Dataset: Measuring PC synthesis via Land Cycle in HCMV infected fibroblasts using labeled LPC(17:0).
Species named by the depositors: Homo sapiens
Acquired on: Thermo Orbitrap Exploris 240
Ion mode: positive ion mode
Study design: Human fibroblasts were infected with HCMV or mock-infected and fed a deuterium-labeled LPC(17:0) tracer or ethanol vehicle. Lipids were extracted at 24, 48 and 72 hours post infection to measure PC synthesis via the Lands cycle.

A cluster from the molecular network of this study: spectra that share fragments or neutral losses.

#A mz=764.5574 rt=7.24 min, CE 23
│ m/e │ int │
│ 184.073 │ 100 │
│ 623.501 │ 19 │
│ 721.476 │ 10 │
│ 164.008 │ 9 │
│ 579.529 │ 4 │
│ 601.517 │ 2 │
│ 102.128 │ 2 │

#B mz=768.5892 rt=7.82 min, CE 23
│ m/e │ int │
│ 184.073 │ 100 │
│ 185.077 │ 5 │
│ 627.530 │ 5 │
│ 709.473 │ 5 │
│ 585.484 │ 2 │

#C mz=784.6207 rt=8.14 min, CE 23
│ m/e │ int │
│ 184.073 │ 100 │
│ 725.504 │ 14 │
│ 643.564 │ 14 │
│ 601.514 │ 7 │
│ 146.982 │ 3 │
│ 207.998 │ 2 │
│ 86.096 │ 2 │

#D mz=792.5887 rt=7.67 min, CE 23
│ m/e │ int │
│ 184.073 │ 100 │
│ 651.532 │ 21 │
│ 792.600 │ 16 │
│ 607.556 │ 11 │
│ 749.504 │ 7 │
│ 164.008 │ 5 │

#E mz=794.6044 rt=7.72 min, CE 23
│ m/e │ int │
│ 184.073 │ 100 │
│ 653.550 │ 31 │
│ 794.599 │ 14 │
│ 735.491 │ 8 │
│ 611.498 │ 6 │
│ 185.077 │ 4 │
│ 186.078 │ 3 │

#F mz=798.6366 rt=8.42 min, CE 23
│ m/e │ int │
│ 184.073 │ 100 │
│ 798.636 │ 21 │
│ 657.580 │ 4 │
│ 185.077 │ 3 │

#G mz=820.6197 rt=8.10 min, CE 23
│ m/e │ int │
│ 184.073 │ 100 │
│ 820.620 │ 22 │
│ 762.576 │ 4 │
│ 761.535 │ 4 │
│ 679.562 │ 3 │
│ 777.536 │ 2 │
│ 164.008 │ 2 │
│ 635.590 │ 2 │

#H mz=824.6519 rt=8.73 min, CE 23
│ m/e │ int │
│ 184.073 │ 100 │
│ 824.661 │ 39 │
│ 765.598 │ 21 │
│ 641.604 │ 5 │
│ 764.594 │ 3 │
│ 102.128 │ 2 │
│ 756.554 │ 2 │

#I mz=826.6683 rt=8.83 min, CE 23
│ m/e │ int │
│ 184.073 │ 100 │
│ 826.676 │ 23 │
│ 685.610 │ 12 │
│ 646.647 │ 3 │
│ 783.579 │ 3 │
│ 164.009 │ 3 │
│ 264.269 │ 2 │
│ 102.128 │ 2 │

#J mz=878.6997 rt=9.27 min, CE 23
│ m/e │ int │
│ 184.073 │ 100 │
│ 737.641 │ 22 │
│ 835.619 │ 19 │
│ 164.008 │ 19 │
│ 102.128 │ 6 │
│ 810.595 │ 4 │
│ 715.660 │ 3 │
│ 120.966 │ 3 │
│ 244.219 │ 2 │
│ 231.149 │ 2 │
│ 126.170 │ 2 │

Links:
C vs B: delta m/z 16.032, +CH4
C vs A: delta m/z 20.063, +CH8
G vs C: delta m/z 35.999, +C3
E vs B: delta m/z 26.015, +C2H2
D vs A: delta m/z 28.031, +C2H4
J vs A: delta m/z 114.142, +C8H18
J vs I: delta m/z 52.031, +C4H4
J vs H: delta m/z 54.048, +C4H6
I vs F: delta m/z 28.032, +C2H4

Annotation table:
C: Ion C45H87NO7P+, likely [M+H]+ of C45H86NO7P; structure open.
B: ether phosphatidylcholine; PC O-36:4; C44H82NO7P; [M+H]+.
A: Lipid: PC O-36:6 (C44H78NO7P, [M+H]+).
G: Level 3: PC O-40:6 | C48H86NO7P | [M+H]+.
E: [M+H]+ of PC O-38:5, C46H84NO7P (rule-based lipid annotation).
D: [M+H]+ of PC O-38:6, C46H82NO7P (rule-based lipid annotation).
J: ether phosphatidylcholine; PC O-44:5; C52H96NO7P; [M+H]+. Only the total of carbons and double bonds is known.
I: Lipid: PC O-40:3 (C48H92NO7P, [M+H]+).
H: Level 3: PC O-40:4 | C48H90NO7P | [M+H]+.
F: [M+H]+ of PC O-38:3, C46H88NO7P (rule-based lipid annotation). Sum composition; the individual chains are not resolved.
